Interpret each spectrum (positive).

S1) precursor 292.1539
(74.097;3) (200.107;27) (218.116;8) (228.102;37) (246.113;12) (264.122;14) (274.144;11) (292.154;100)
Fragments: 228.102 C14H14NO2+, 200.107 C13H14NO+. Ion C16H22NO4+, likely [M+H]+ of C16H21NO4; structure open. Retention 2.3 min.

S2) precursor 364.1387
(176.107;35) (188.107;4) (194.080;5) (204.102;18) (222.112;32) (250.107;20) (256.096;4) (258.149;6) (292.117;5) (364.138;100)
Fragment formulas: 258.149 C16H20NO2+, 250.107 C13H16NO4+, 222.112 C12H16NO3+, 204.102 C12H14NO2+, 194.080 C10H12NO3+, 176.107 C11H14NO+. Composition C18H22NO7+; not identified further. Retention 2.7 min.

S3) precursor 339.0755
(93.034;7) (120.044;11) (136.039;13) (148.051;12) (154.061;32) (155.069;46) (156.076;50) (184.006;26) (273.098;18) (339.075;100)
Ion C13H15N4O5S+, likely [M+H]+ of C13H14N4O5S; structure open. Retention 2.9 min.
Candidates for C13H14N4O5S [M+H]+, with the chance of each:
- 49% COc1cc(NS(=O)(=O)c2ccc(NC=O)cc2)nc(OC)n1
- 6% COc1cc(OC)nc(NS(=O)(=O)c2ccc(NC=O)cc2)n1 (in silico)
- 45% something else

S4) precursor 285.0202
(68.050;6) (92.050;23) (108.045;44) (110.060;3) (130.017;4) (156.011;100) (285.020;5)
Level 2: Sulfachloropyridazine | C10H9ClN4O2S | [M+H]+ | Nc1ccc(S(=O)(=O)Nc2ccc(Cl)nn2)cc1. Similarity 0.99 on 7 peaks. Retention 2.1 min.

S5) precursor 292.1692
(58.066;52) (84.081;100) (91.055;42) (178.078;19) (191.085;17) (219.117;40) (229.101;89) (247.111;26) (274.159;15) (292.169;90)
Main product ions: 229.101 C18H13+, 84.081 C5H10N+, 58.066 C3H8N+. Ion C20H22NO+, likely [M+H]+ of C20H21NO; structure open. Likely class: Dibenzocycloheptenes. Retention 2.6 min.
Candidates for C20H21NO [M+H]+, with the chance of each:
- 24% CN(C)CCC=C1c2ccccc2C2OC2c2ccccc21
- 14% CN(C)CCC=C1c2ccccc2CC(=O)c2ccccc21 (in silico)
- 62% something else

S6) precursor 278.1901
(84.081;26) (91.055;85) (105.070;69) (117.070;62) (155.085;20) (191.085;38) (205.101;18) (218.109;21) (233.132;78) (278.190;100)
Main product ions: 233.132 C18H17+, 91.055 C7H7+. [M+H]+ of Amitriptyline (C20H23N); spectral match. CN(C)CCC=C1c2ccccc2CCc2ccccc21. Belongs to Benzenoids / Dibenzocycloheptenes. Retention 3.1 min.

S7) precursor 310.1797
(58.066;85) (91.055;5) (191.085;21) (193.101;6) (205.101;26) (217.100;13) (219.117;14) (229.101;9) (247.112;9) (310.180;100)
Fragments: 205.101 C16H13+, 191.085 C15H11+, 58.066 C3H8N+. Composition C20H24NO2+; not identified further. Retention 2.1 min.

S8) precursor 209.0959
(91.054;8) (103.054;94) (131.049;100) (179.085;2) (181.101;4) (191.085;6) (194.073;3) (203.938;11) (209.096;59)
Ion C15H13O+, likely [M+H]+ of C15H12O; structure open. Retention 2.5 min.
Candidates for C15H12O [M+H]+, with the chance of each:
- 9% Chalcone, O=C(C=Cc1ccccc1)c1ccccc1
- 8% 3,3-diphenylprop-1-en-1-one, O=C=CC(c1ccccc1)c1ccccc1
- 83% something else

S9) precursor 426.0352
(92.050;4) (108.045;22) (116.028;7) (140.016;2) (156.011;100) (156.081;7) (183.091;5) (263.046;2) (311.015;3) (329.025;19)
Ion C15H16N5O4S3+, likely [M+H]+ of C15H15N5O4S3; structure open. Likely class: Benzene and substituted derivatives. Retention 3.1 min.
Candidates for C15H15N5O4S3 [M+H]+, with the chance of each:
- 22% Cc1nnc(NS(=O)(=O)c2ccc(NS(=O)(=O)c3ccc(N)cc3)cc2)s1 (in silico)
- 78% something else

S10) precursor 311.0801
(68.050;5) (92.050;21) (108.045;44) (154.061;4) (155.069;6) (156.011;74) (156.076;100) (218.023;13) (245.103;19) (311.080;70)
Main product ions: 156.076 C6H10N3O2+, 156.011 C6H6NO2S+, 108.045 C6H6NO+. [M+H]+, C12H14N4O4S, COc1cc(NS(=O)(=O)c2ccc(N)cc2)nc(OC)n1, Sulfadimethoxine [level 2] The spectrum does not separate it from Sulfadoxine (COc1ncnc(NS(=O)(=O)c2ccc(N)cc2)c1OC). Retention 2.9 min.

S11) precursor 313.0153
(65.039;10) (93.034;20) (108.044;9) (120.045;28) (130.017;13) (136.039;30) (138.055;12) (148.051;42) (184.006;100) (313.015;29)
Ion C11H10ClN4O3S+, likely [M+H]+ of C11H9ClN4O3S; structure open. Retention 2.2 min.
Candidates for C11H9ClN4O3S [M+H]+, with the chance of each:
- 23% N-[4-[(6-chloropyridazin-3-yl)sulfamoyl]phenyl]formamide, O=CNc1ccc(S(=O)(=O)Nc2ccc(Cl)nn2)cc1 (in silico)
- 77% something else

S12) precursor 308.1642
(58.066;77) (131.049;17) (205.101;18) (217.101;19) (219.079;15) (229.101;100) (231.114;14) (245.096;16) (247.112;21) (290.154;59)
Fragments: 290.154 C20H20NO+, 247.112 C18H15O+, 229.101 C18H13+, 58.066 C3H8N+. Ion C20H22NO2+, likely [M+H]+ of C20H21NO2; structure open. Likely class: Dibenzocycloheptenes. Retention 2.4 min.

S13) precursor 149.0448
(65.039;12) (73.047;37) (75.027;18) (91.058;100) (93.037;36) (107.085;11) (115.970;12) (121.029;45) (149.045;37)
No annotation. Retention 3.1 min.

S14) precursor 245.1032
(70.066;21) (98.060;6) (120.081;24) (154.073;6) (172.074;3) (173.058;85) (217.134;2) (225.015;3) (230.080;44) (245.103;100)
Composition C12H13N4O2+; not identified further. Retention 2.9 min.

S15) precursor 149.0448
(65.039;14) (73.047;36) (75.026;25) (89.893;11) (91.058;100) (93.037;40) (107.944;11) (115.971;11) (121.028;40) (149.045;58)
Not annotated. Retention 2.6 min.

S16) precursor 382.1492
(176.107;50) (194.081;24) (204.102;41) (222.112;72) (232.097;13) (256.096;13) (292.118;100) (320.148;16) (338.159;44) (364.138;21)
Ion C18H24NO8+, likely [M+H]+ of C18H23NO8; structure open. Retention 2.3 min.

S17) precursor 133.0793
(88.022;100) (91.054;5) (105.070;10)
Ion C5H13N2S+, likely [M+H]+ of C5H12N2S; structure open. Retention 2.9 min.
Candidates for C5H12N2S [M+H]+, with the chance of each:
- 43% Tetramethylthiourea, CN(C)C(=S)N(C)C
- 57% something else

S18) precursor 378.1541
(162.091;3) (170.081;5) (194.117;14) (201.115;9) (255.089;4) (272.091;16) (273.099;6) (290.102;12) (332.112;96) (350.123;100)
Assigned ions: 350.123 C17H20NO7+, 332.112 C17H18NO6+, 272.091 C15H14NO4+. Ion formula probably C19H24NO7+. Retention 2.6 min.

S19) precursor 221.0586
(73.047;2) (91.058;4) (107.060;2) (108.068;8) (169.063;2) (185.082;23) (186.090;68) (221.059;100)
Ion C10H10ClN4+, likely [M+H]+ of C10H9ClN4; structure open. Retention 2.1 min.
Candidates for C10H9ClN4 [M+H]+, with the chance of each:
- 29% 4-N-(6-chloropyridazin-3-yl)benzene-1,4-diamine, Nc1ccc(Nc2ccc(Cl)nn2)cc1
- 4% 4-N-(5-chloropyrimidin-2-yl)benzene-1,4-diamine, Nc1ccc(Nc2ncc(Cl)cn2)cc1
- 3% Nc1ccc(Nc2nccc(Cl)n2)cc1 (in silico)
- 64% something else

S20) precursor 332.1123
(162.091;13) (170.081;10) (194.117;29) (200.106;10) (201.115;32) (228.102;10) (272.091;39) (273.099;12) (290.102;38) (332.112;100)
Ion formula probably C17H18NO6+. Retention 2.6 min.

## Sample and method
Instrument: Q Exactive HF
Preparation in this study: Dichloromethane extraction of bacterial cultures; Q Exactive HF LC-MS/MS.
Sample metadata: run type: pooled QC
Dataset: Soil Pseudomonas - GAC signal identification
